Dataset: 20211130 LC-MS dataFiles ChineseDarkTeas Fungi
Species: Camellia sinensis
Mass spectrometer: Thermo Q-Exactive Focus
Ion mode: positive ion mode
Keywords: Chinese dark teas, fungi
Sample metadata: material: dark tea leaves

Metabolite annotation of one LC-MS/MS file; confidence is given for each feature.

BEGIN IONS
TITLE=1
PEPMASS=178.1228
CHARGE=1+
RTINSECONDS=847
58.0656 26 C3H8N+
59.0733 3
91.0545 51 C7H7+ (loss of C4H9NO)
119.0494 46 C8H7O+ (loss of C3H9N)
125.0192 1
178.1230 100 precursor
END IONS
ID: Composition C11H16NO+; not identified further.
Structure candidates for C11H16NO [M]+, most likely first: (3-formylphenyl)methyl-trimethylazanium, C[N+](C)(C)Cc1cccc(C=O)c1, p=34%; (2-formylphenyl)methyl-trimethylazanium, C[N+](C)(C)Cc1ccccc1C=O, p=27%; trimethyl(phenacyl)azanium, C[N+](C)(C)CC(=O)c1ccccc1, p=16%; (4-formylphenyl)methyl-trimethylazanium, C[N+](C)(C)Cc1ccc(C=O)cc1, p=4%; other, p=19%

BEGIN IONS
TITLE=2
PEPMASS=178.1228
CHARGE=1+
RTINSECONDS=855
58.0655 19 C3H8N+
59.0732 2
91.0544 50 C7H7+ (loss of C4H9NO)
119.0493 44 C8H7O+ (loss of C3H9N)
178.1228 100 precursor
END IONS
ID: Composition C11H16NO+; not identified further.
Structure candidates for C11H16NO [M]+, most likely first: (3-formylphenyl)methyl-trimethylazanium, C[N+](C)(C)Cc1cccc(C=O)c1, p=34%; (2-formylphenyl)methyl-trimethylazanium, C[N+](C)(C)Cc1ccccc1C=O, p=27%; trimethyl(phenacyl)azanium, C[N+](C)(C)CC(=O)c1ccccc1, p=16%; (4-formylphenyl)methyl-trimethylazanium, C[N+](C)(C)Cc1ccc(C=O)cc1, p=4%; other, p=19%

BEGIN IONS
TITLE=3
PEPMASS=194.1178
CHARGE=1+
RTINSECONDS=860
58.0656 5 C3H8N+
105.1287 5
107.0492 17 C7H7O+ (loss of C4H9NO)
109.0980 5
135.0441 65 C8H7O2+ (loss of C3H9N)
194.1179 100 precursor
END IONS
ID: Composition C11H16NO2+; not identified further.

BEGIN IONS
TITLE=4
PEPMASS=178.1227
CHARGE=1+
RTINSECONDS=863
58.0656 21 C3H8N+
59.0733 2
91.0544 49 C7H7+ (loss of C4H9NO)
119.0494 47 C8H7O+ (loss of C3H9N)
178.1229 100 precursor
END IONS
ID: Composition C11H16NO+; not identified further.
Structure candidates for C11H16NO [M]+, most likely first: (3-formylphenyl)methyl-trimethylazanium, C[N+](C)(C)Cc1cccc(C=O)c1, p=34%; (2-formylphenyl)methyl-trimethylazanium, C[N+](C)(C)Cc1ccccc1C=O, p=27%; trimethyl(phenacyl)azanium, C[N+](C)(C)CC(=O)c1ccccc1, p=16%; (4-formylphenyl)methyl-trimethylazanium, C[N+](C)(C)Cc1ccc(C=O)cc1, p=4%; other, p=19%

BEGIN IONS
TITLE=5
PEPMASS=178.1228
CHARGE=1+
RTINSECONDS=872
58.0655 18 C3H8N+
91.0544 38 C7H7+ (loss of C4H9NO)
119.0494 40 C8H7O+ (loss of C3H9N)
178.1229 100 precursor
END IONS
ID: Composition C11H16NO+; not identified further. Likely class: Benzene and substituted derivatives.
Structure candidates for C11H16NO [M]+, most likely first: (3-formylphenyl)methyl-trimethylazanium, C[N+](C)(C)Cc1cccc(C=O)c1, p=34%; (2-formylphenyl)methyl-trimethylazanium, C[N+](C)(C)Cc1ccccc1C=O, p=27%; trimethyl(phenacyl)azanium, C[N+](C)(C)CC(=O)c1ccccc1, p=16%; (4-formylphenyl)methyl-trimethylazanium, C[N+](C)(C)Cc1ccc(C=O)cc1, p=4%; other, p=19%

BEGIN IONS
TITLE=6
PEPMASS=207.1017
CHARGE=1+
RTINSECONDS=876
90.0620 1
95.0326 1
128.0619 2 C10H8+•
135.8707 2
137.0605 3 C8H9O2+ (loss of C4H6O)
143.0862 5 C11H11+ (loss of CH2O2 + H2O)
161.0956 2 C11H13O+ (loss of CH2O2)
174.0675 15 C11H10O2+•
189.0912 16 C12H13O2+ (loss of H2O)
207.1020 100 precursor
END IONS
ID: Ion C12H15O3+, likely [M+H]+ of C12H14O3; structure open.
Structure candidates for C12H14O3 [M+H]+, most likely first: 7,8-dihydroxy-4,5-dimethyl-3,4-dihydro-2H-naphthalen-1-one, Cc1cc(O)c(O)c2c1C(C)CCC2=O, p=24%; other, p=76%

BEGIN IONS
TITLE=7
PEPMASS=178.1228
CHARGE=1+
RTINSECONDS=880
58.0656 21 C3H8N+
59.0734 3
91.0544 49 C7H7+ (loss of C4H9NO)
119.0494 51 C8H7O+ (loss of C3H9N)
178.1230 100 precursor
END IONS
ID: Composition C11H16NO+; not identified further. Likely class: Benzene and substituted derivatives.
Structure candidates for C11H16NO [M]+, most likely first: (3-formylphenyl)methyl-trimethylazanium, C[N+](C)(C)Cc1cccc(C=O)c1, p=34%; (2-formylphenyl)methyl-trimethylazanium, C[N+](C)(C)Cc1ccccc1C=O, p=27%; trimethyl(phenacyl)azanium, C[N+](C)(C)CC(=O)c1ccccc1, p=16%; (4-formylphenyl)methyl-trimethylazanium, C[N+](C)(C)Cc1ccc(C=O)cc1, p=4%; other, p=19%

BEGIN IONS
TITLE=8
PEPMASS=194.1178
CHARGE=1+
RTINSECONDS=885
58.0656 16 C3H8N+
107.0493 18 C7H7O+ (loss of C4H9NO)
130.0170 3
135.0442 56 C8H7O2+ (loss of C3H9N)
170.9730 2
194.1179 100 precursor
END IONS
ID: Ion C11H16NO2+, likely [M]+ of C11H16NO2; structure open.
Structure candidates for C11H16NO2 [M]+, most likely first: (4-carboxyphenyl)methyl-trimethylazanium, C[N+](C)(C)Cc1ccc(C(=O)O)cc1, p=52%; (3-carboxyphenyl)methyl-trimethylazanium, C[N+](C)(C)Cc1cccc(C(=O)O)c1, p=6%; other, p=42%

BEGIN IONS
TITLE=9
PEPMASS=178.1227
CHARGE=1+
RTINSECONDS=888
58.0655 21 C3H8N+
59.0733 1
88.0217 1
91.0544 52 C7H7+ (loss of C4H9NO)
119.0494 45 C8H7O+ (loss of C3H9N)
125.0195 1
178.1228 100 precursor
END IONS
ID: Composition C11H16NO+; not identified further.
Structure candidates for C11H16NO [M]+, most likely first: (3-formylphenyl)methyl-trimethylazanium, C[N+](C)(C)Cc1cccc(C=O)c1, p=34%; (2-formylphenyl)methyl-trimethylazanium, C[N+](C)(C)Cc1ccccc1C=O, p=27%; trimethyl(phenacyl)azanium, C[N+](C)(C)CC(=O)c1ccccc1, p=16%; (4-formylphenyl)methyl-trimethylazanium, C[N+](C)(C)Cc1ccc(C=O)cc1, p=4%; other, p=19%

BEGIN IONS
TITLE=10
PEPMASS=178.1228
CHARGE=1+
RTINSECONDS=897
58.0657 23 C3H8N+
91.0545 54 C7H7+ (loss of C4H9NO)
119.0495 50 C8H7O+ (loss of C3H9N)
178.1229 100 precursor
END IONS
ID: Composition C11H16NO+; not identified further. Likely class: Benzene and substituted derivatives.
Structure candidates for C11H16NO [M]+, most likely first: (3-formylphenyl)methyl-trimethylazanium, C[N+](C)(C)Cc1cccc(C=O)c1, p=34%; (2-formylphenyl)methyl-trimethylazanium, C[N+](C)(C)Cc1ccccc1C=O, p=27%; trimethyl(phenacyl)azanium, C[N+](C)(C)CC(=O)c1ccccc1, p=16%; (4-formylphenyl)methyl-trimethylazanium, C[N+](C)(C)Cc1ccc(C=O)cc1, p=4%; other, p=19%

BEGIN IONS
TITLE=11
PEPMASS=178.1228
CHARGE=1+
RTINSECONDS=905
58.0656 24 C3H8N+
91.0544 48 C7H7+ (loss of C4H9NO)
119.0494 52 C8H7O+ (loss of C3H9N)
178.1229 100 precursor
END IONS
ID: Composition C11H16NO+; not identified further. Likely class: Benzene and substituted derivatives.
Structure candidates for C11H16NO [M]+, most likely first: (3-formylphenyl)methyl-trimethylazanium, C[N+](C)(C)Cc1cccc(C=O)c1, p=34%; (2-formylphenyl)methyl-trimethylazanium, C[N+](C)(C)Cc1ccccc1C=O, p=27%; trimethyl(phenacyl)azanium, C[N+](C)(C)CC(=O)c1ccccc1, p=16%; (4-formylphenyl)methyl-trimethylazanium, C[N+](C)(C)Cc1ccc(C=O)cc1, p=4%; other, p=19%

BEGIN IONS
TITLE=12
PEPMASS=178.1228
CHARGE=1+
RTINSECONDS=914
58.0656 21 C3H8N+
59.0734 3
91.0545 50 C7H7+ (loss of C4H9NO)
119.0495 43 C8H7O+ (loss of C3H9N)
178.1229 100 precursor
END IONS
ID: Composition C11H16NO+; not identified further.
Structure candidates for C11H16NO [M]+, most likely first: (3-formylphenyl)methyl-trimethylazanium, C[N+](C)(C)Cc1cccc(C=O)c1, p=34%; (2-formylphenyl)methyl-trimethylazanium, C[N+](C)(C)Cc1ccccc1C=O, p=27%; trimethyl(phenacyl)azanium, C[N+](C)(C)CC(=O)c1ccccc1, p=16%; (4-formylphenyl)methyl-trimethylazanium, C[N+](C)(C)Cc1ccc(C=O)cc1, p=4%; other, p=19%

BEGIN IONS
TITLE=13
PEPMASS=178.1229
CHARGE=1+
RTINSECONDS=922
58.0656 21 C3H8N+
59.0733 3
91.0545 52 C7H7+ (loss of C4H9NO)
119.0494 45 C8H7O+ (loss of C3H9N)
178.1230 100 precursor
END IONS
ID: Composition C11H16NO+; not identified further.
Structure candidates for C11H16NO [M]+, most likely first: (3-formylphenyl)methyl-trimethylazanium, C[N+](C)(C)Cc1cccc(C=O)c1, p=34%; (2-formylphenyl)methyl-trimethylazanium, C[N+](C)(C)Cc1ccccc1C=O, p=27%; trimethyl(phenacyl)azanium, C[N+](C)(C)CC(=O)c1ccccc1, p=16%; (4-formylphenyl)methyl-trimethylazanium, C[N+](C)(C)Cc1ccc(C=O)cc1, p=4%; other, p=19%

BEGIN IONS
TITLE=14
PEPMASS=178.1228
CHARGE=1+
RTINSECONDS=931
58.0655 17 C3H8N+
91.0543 52 C7H7+ (loss of C4H9NO)
102.0214 2
119.0493 48 C8H7O+ (loss of C3H9N)
178.1228 100 precursor
END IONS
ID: Composition C11H16NO+; not identified further.
Structure candidates for C11H16NO [M]+, most likely first: (3-formylphenyl)methyl-trimethylazanium, C[N+](C)(C)Cc1cccc(C=O)c1, p=34%; (2-formylphenyl)methyl-trimethylazanium, C[N+](C)(C)Cc1ccccc1C=O, p=27%; trimethyl(phenacyl)azanium, C[N+](C)(C)CC(=O)c1ccccc1, p=16%; (4-formylphenyl)methyl-trimethylazanium, C[N+](C)(C)Cc1ccc(C=O)cc1, p=4%; other, p=19%

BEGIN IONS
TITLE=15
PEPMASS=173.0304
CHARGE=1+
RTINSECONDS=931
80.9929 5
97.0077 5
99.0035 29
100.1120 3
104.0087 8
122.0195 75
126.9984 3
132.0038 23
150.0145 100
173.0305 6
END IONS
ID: No confident match or formula.

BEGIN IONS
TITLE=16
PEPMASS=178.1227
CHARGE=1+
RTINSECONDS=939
58.0655 19 C3H8N+
91.0544 58 C7H7+ (loss of C4H9NO)
119.0494 40 C8H7O+ (loss of C3H9N)
178.1229 100 precursor
END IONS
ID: Ion C11H16NO+, likely [M+H]+ of C11H15NO; structure open.

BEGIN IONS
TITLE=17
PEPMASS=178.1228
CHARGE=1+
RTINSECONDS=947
58.0656 22 C3H8N+
59.0733 2
91.0544 47 C7H7+ (loss of C4H9NO)
119.0494 44 C8H7O+ (loss of C3H9N)
178.1229 100 precursor
END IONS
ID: Composition C11H16NO+; not identified further. Likely class: Benzene and substituted derivatives.
Structure candidates for C11H16NO [M]+, most likely first: (3-formylphenyl)methyl-trimethylazanium, C[N+](C)(C)Cc1cccc(C=O)c1, p=34%; (2-formylphenyl)methyl-trimethylazanium, C[N+](C)(C)Cc1ccccc1C=O, p=27%; trimethyl(phenacyl)azanium, C[N+](C)(C)CC(=O)c1ccccc1, p=16%; (4-formylphenyl)methyl-trimethylazanium, C[N+](C)(C)Cc1ccc(C=O)cc1, p=4%; other, p=19%

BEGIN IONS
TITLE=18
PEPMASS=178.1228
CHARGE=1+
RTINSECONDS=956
58.0656 19 C3H8N+
61.0712 2
91.0545 52 C7H7+ (loss of C4H9NO)
110.9886 2
119.0494 40 C8H7O+ (loss of C3H9N)
140.8649 3
159.9262 3
178.1230 100 precursor
END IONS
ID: Composition C11H16NO+; not identified further.
Structure candidates for C11H16NO [M]+, most likely first: (3-formylphenyl)methyl-trimethylazanium, C[N+](C)(C)Cc1cccc(C=O)c1, p=34%; (2-formylphenyl)methyl-trimethylazanium, C[N+](C)(C)Cc1ccccc1C=O, p=27%; trimethyl(phenacyl)azanium, C[N+](C)(C)CC(=O)c1ccccc1, p=16%; (4-formylphenyl)methyl-trimethylazanium, C[N+](C)(C)Cc1ccc(C=O)cc1, p=4%; other, p=19%

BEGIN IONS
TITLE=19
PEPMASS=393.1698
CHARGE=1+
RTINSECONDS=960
85.0722 1
86.9637 1
342.1255 6 C23H18O3+•
345.1118 11
349.1084 3 C21H17O5+ (loss of C3H8)
357.1497 2 C24H21O3+ (loss of 2 H2O)
363.1234 11 C22H19O5+ (loss of C2H6)
375.1586 2
377.3790 1
393.1702 100 precursor
END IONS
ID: Composition C24H25O5+; not identified further.
Structure candidates for C24H24O5 [M+H]+, most likely first: Cc1c2c3c(c4c(=O)c(C)c5c(c4oc3cc1=O)=COC(C)C5C)OC(C)C2C, p=23%; Penicitrinone H, Cc1oc2c3oc4c(C)c(O)c(C)c5c4c(c-3c(=O)c(C)c2c1C)OC(C)C5C, p=5%; other, p=72%

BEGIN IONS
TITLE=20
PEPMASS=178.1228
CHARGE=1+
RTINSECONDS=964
55.0547 4 C4H7+
58.0656 19 C3H8N+
59.0733 2
83.0857 3 C6H11+ (loss of C5H5NO)
91.0545 50 C7H7+ (loss of C4H9NO)
97.1013 3 C7H13+ (loss of C4H3NO)
119.0494 45 C8H7O+ (loss of C3H9N)
125.0962 1
160.1205 4
178.1229 100 precursor
END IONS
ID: Composition C11H16NO+; not identified further.
Structure candidates for C11H16NO [M]+, most likely first: (3-formylphenyl)methyl-trimethylazanium, C[N+](C)(C)Cc1cccc(C=O)c1, p=34%; (2-formylphenyl)methyl-trimethylazanium, C[N+](C)(C)Cc1ccccc1C=O, p=27%; trimethyl(phenacyl)azanium, C[N+](C)(C)CC(=O)c1ccccc1, p=16%; (4-formylphenyl)methyl-trimethylazanium, C[N+](C)(C)Cc1ccc(C=O)cc1, p=4%; other, p=19%

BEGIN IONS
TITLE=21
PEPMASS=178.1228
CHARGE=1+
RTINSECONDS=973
58.0656 19 C3H8N+
59.0735 2
91.0544 49 C7H7+ (loss of C4H9NO)
119.0494 44 C8H7O+ (loss of C3H9N)
178.1229 100 precursor
END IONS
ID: Composition C11H16NO+; not identified further. Likely class: Benzene and substituted derivatives.
Structure candidates for C11H16NO [M]+, most likely first: (3-formylphenyl)methyl-trimethylazanium, C[N+](C)(C)Cc1cccc(C=O)c1, p=34%; (2-formylphenyl)methyl-trimethylazanium, C[N+](C)(C)Cc1ccccc1C=O, p=27%; trimethyl(phenacyl)azanium, C[N+](C)(C)CC(=O)c1ccccc1, p=16%; (4-formylphenyl)methyl-trimethylazanium, C[N+](C)(C)Cc1ccc(C=O)cc1, p=4%; other, p=19%

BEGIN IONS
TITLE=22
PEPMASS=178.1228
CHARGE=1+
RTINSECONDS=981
58.0656 18 C3H8N+
59.0735 3
91.0544 47 C7H7+ (loss of C4H9NO)
119.0494 40 C8H7O+ (loss of C3H9N)
178.1229 100 precursor
END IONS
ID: Composition C11H16NO+; not identified further.
Structure candidates for C11H16NO [M]+, most likely first: (3-formylphenyl)methyl-trimethylazanium, C[N+](C)(C)Cc1cccc(C=O)c1, p=34%; (2-formylphenyl)methyl-trimethylazanium, C[N+](C)(C)Cc1ccccc1C=O, p=27%; trimethyl(phenacyl)azanium, C[N+](C)(C)CC(=O)c1ccccc1, p=16%; (4-formylphenyl)methyl-trimethylazanium, C[N+](C)(C)Cc1ccc(C=O)cc1, p=4%; other, p=19%

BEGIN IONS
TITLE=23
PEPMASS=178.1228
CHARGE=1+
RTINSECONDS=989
58.0656 21 C3H8N+
59.0733 3
88.0219 1
91.0545 49 C7H7+ (loss of C4H9NO)
119.0494 44 C8H7O+ (loss of C3H9N)
178.1230 100 precursor
END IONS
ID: Composition C11H16NO+; not identified further.
Structure candidates for C11H16NO [M]+, most likely first: (3-formylphenyl)methyl-trimethylazanium, C[N+](C)(C)Cc1cccc(C=O)c1, p=34%; (2-formylphenyl)methyl-trimethylazanium, C[N+](C)(C)Cc1ccccc1C=O, p=27%; trimethyl(phenacyl)azanium, C[N+](C)(C)CC(=O)c1ccccc1, p=16%; (4-formylphenyl)methyl-trimethylazanium, C[N+](C)(C)Cc1ccc(C=O)cc1, p=4%; other, p=19%

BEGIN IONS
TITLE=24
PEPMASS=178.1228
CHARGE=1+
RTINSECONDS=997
58.0656 18 C3H8N+
59.0735 2
79.0543 1
88.0216 1
91.0544 49 C7H7+ (loss of C4H9NO)
107.0859 1
119.0494 42 C8H7O+ (loss of C3H9N)
178.1229 100 precursor
END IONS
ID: Composition C11H16NO+; not identified further.
Structure candidates for C11H16NO [M]+, most likely first: (3-formylphenyl)methyl-trimethylazanium, C[N+](C)(C)Cc1cccc(C=O)c1, p=34%; (2-formylphenyl)methyl-trimethylazanium, C[N+](C)(C)Cc1ccccc1C=O, p=27%; trimethyl(phenacyl)azanium, C[N+](C)(C)CC(=O)c1ccccc1, p=16%; (4-formylphenyl)methyl-trimethylazanium, C[N+](C)(C)Cc1ccc(C=O)cc1, p=4%; other, p=19%

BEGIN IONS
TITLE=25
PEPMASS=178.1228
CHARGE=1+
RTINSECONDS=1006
58.0656 18 C3H8N+
59.0733 1
88.0218 1
91.0544 46 C7H7+ (loss of C4H9NO)
119.0494 44 C8H7O+ (loss of C3H9N)
178.1230 100 precursor
END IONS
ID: Composition C11H16NO+; not identified further. Likely class: Benzene and substituted derivatives.
Structure candidates for C11H16NO [M]+, most likely first: (3-formylphenyl)methyl-trimethylazanium, C[N+](C)(C)Cc1cccc(C=O)c1, p=34%; (2-formylphenyl)methyl-trimethylazanium, C[N+](C)(C)Cc1ccccc1C=O, p=27%; trimethyl(phenacyl)azanium, C[N+](C)(C)CC(=O)c1ccccc1, p=16%; (4-formylphenyl)methyl-trimethylazanium, C[N+](C)(C)Cc1ccc(C=O)cc1, p=4%; other, p=19%

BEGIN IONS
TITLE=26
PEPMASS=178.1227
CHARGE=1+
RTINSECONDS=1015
58.0656 21 C3H8N+
59.0734 1
91.0544 48 C7H7+ (loss of C4H9NO)
119.0494 43 C8H7O+ (loss of C3H9N)
178.1229 100 precursor
END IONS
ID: Composition C11H16NO+; not identified further. Likely class: Benzene and substituted derivatives.
Structure candidates for C11H16NO [M]+, most likely first: (3-formylphenyl)methyl-trimethylazanium, C[N+](C)(C)Cc1cccc(C=O)c1, p=34%; (2-formylphenyl)methyl-trimethylazanium, C[N+](C)(C)Cc1ccccc1C=O, p=27%; trimethyl(phenacyl)azanium, C[N+](C)(C)CC(=O)c1ccccc1, p=16%; (4-formylphenyl)methyl-trimethylazanium, C[N+](C)(C)Cc1ccc(C=O)cc1, p=4%; other, p=19%

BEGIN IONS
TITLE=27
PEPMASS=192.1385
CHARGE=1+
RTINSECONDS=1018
58.0292 30 C2H4NO+
79.0545 14 C6H7+
100.0245 2
105.0702 7 C8H9+ (loss of C4H9NO)
107.0857 17 C8H11+ (loss of C4H7NO)
128.0194 20
135.1172 20 C10H15+ (loss of C2H3NO)
146.0295 2
161.0962 11 C11H13O+ (loss of CH5N)
192.1386 100 precursor
END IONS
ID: Ion C12H18NO+, likely [M+H]+ of C12H17NO; structure open. Likely class: Benzene and substituted derivatives.
Structure candidates for C12H17NO [M+H]+, most likely first: 3,4-diethyl-N-methylbenzamide, CCc1ccc(C(=O)NC)cc1CC, p=8%; 3,5-diethyl-N-methylbenzamide, CCc1cc(CC)cc(C(=O)NC)c1, p=6%; other, p=86%

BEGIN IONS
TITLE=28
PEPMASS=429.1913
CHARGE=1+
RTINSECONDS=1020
189.0914 3 C12H13O2+
191.1075 2 C12H15O2+
193.0862 2 C11H13O3+
207.1022 3 C12H15O3+
219.1015 2 C13H15O3+
363.1231 6 C22H19O5+ (loss of C2H10O2)
375.1631 2
393.1700 10 C24H25O5+ (loss of 2 H2O)
411.1807 50 C24H27O6+ (loss of H2O)
429.1917 100 precursor
END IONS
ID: Composition C24H29O7+; not identified further.

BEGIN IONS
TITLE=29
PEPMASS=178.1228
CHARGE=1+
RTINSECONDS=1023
58.0656 20 C3H8N+
59.0735 1
91.0545 49 C7H7+ (loss of C4H9NO)
119.0495 44 C8H7O+ (loss of C3H9N)
178.1229 100 precursor
END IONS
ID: Composition C11H16NO+; not identified further.
Structure candidates for C11H16NO [M]+, most likely first: (3-formylphenyl)methyl-trimethylazanium, C[N+](C)(C)Cc1cccc(C=O)c1, p=34%; (2-formylphenyl)methyl-trimethylazanium, C[N+](C)(C)Cc1ccccc1C=O, p=27%; trimethyl(phenacyl)azanium, C[N+](C)(C)CC(=O)c1ccccc1, p=16%; (4-formylphenyl)methyl-trimethylazanium, C[N+](C)(C)Cc1ccc(C=O)cc1, p=4%; other, p=19%

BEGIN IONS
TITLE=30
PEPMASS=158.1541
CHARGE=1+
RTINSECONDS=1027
54.0690 1
54.0719 1
57.0703 14 C4H9+
63.9885 1
74.0607 1
102.0916 32 C5H12NO+ (loss of C4H8)
107.0702 1
158.1543 100 precursor
END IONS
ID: Ion C9H20NO+, likely [M+H]+ of C9H19NO; structure open.

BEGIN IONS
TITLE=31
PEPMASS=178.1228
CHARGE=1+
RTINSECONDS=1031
58.0656 21 C3H8N+
59.0734 2
91.0544 52 C7H7+ (loss of C4H9NO)
119.0494 45 C8H7O+ (loss of C3H9N)
178.1228 100 precursor
END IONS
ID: Composition C11H16NO+; not identified further.
Structure candidates for C11H16NO [M]+, most likely first: (3-formylphenyl)methyl-trimethylazanium, C[N+](C)(C)Cc1cccc(C=O)c1, p=34%; (2-formylphenyl)methyl-trimethylazanium, C[N+](C)(C)Cc1ccccc1C=O, p=27%; trimethyl(phenacyl)azanium, C[N+](C)(C)CC(=O)c1ccccc1, p=16%; (4-formylphenyl)methyl-trimethylazanium, C[N+](C)(C)Cc1ccc(C=O)cc1, p=4%; other, p=19%

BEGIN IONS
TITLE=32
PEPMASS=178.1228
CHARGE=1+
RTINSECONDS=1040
58.0656 23 C3H8N+
91.0545 52 C7H7+ (loss of C4H9NO)
119.0494 55 C8H7O+ (loss of C3H9N)
178.1227 100 precursor
END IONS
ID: Composition C11H16NO+; not identified further. Likely class: Benzene and substituted derivatives.
Structure candidates for C11H16NO [M]+, most likely first: (3-formylphenyl)methyl-trimethylazanium, C[N+](C)(C)Cc1cccc(C=O)c1, p=34%; (2-formylphenyl)methyl-trimethylazanium, C[N+](C)(C)Cc1ccccc1C=O, p=27%; trimethyl(phenacyl)azanium, C[N+](C)(C)CC(=O)c1ccccc1, p=16%; (4-formylphenyl)methyl-trimethylazanium, C[N+](C)(C)Cc1ccc(C=O)cc1, p=4%; other, p=19%

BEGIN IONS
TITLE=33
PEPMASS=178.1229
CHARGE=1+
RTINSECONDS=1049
58.0656 26 C3H8N+
59.0733 4
87.0553 3
91.0544 51 C7H7+ (loss of C4H9NO)
119.0494 44 C8H7O+ (loss of C3H9N)
131.1311 3
143.9781 3
178.1230 100 precursor
END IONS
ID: Composition C11H16NO+; not identified further.
Structure candidates for C11H16NO [M]+, most likely first: (3-formylphenyl)methyl-trimethylazanium, C[N+](C)(C)Cc1cccc(C=O)c1, p=34%; (2-formylphenyl)methyl-trimethylazanium, C[N+](C)(C)Cc1ccccc1C=O, p=27%; trimethyl(phenacyl)azanium, C[N+](C)(C)CC(=O)c1ccccc1, p=16%; (4-formylphenyl)methyl-trimethylazanium, C[N+](C)(C)Cc1ccc(C=O)cc1, p=4%; other, p=19%

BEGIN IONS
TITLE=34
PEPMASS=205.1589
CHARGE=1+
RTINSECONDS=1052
91.0543 20 C7H7+
105.0701 16 C8H9+
119.0859 16 C9H11+ (loss of C5H10O)
129.0700 16
131.0858 67 C10H11+ (loss of C4H10O)
133.1014 14 C10H13+ (loss of C4H8O)
143.0857 15 C11H11+ (loss of C3H10O)
145.1013 38 C11H13+ (loss of C3H8O)
173.1327 100 C13H17+ (loss of CH4O)
205.1589 15 precursor
END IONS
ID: Composition C14H21O+; not identified further.

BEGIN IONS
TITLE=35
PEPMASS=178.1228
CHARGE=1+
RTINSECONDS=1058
58.0656 19 C3H8N+
59.0733 2
88.0218 1
91.0545 50 C7H7+ (loss of C4H9NO)
119.0494 43 C8H7O+ (loss of C3H9N)
178.1229 100 precursor
END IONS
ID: Composition C11H16NO+; not identified further.
Structure candidates for C11H16NO [M]+, most likely first: (3-formylphenyl)methyl-trimethylazanium, C[N+](C)(C)Cc1cccc(C=O)c1, p=34%; (2-formylphenyl)methyl-trimethylazanium, C[N+](C)(C)Cc1ccccc1C=O, p=27%; trimethyl(phenacyl)azanium, C[N+](C)(C)CC(=O)c1ccccc1, p=16%; (4-formylphenyl)methyl-trimethylazanium, C[N+](C)(C)Cc1ccc(C=O)cc1, p=4%; other, p=19%

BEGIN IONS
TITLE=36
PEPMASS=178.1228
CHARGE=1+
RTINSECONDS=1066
58.0656 21 C3H8N+
59.0734 3
88.0217 1
91.0544 48 C7H7+ (loss of C4H9NO)
119.0494 44 C8H7O+ (loss of C3H9N)
178.1229 100 precursor
END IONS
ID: Composition C11H16NO+; not identified further.
Structure candidates for C11H16NO [M]+, most likely first: (3-formylphenyl)methyl-trimethylazanium, C[N+](C)(C)Cc1cccc(C=O)c1, p=34%; (2-formylphenyl)methyl-trimethylazanium, C[N+](C)(C)Cc1ccccc1C=O, p=27%; trimethyl(phenacyl)azanium, C[N+](C)(C)CC(=O)c1ccccc1, p=16%; (4-formylphenyl)methyl-trimethylazanium, C[N+](C)(C)Cc1ccc(C=O)cc1, p=4%; other, p=19%

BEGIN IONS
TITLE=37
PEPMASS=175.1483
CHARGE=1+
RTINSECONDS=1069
57.0704 8 C4H9+
91.0545 9 C7H7+ (loss of C6H12)
105.0702 15 C8H9+ (loss of C5H10)
107.0856 6 C8H11+ (loss of C5H8)
119.0859 51 C9H11+ (loss of C4H8)
131.0861 10 C10H11+ (loss of C3H8)
133.1015 34 C10H13+ (loss of C3H6)
145.1016 6 C11H13+ (loss of C2H6)
147.1172 40 C11H15+ (loss of C2H4)
175.1484 100 precursor
END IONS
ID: Composition C13H19+; not identified further.

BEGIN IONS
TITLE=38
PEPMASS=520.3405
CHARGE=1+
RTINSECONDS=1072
60.0812 9 C3H10N+
67.0544 2 C5H7+
71.0731 7
86.0967 40 C5H12N+
98.9845 1
104.1071 46 C5H14NO+
125.0004 19 C2H6O4P+
184.0739 38 C5H15NO4P+
502.3313 8 C26H49NO6P+ (loss of H2O)
520.3411 100 precursor
END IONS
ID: LPC 18:2, C26H50NO7P, [M+H]+; lysophosphatidylcholine by its class-specific fragments.
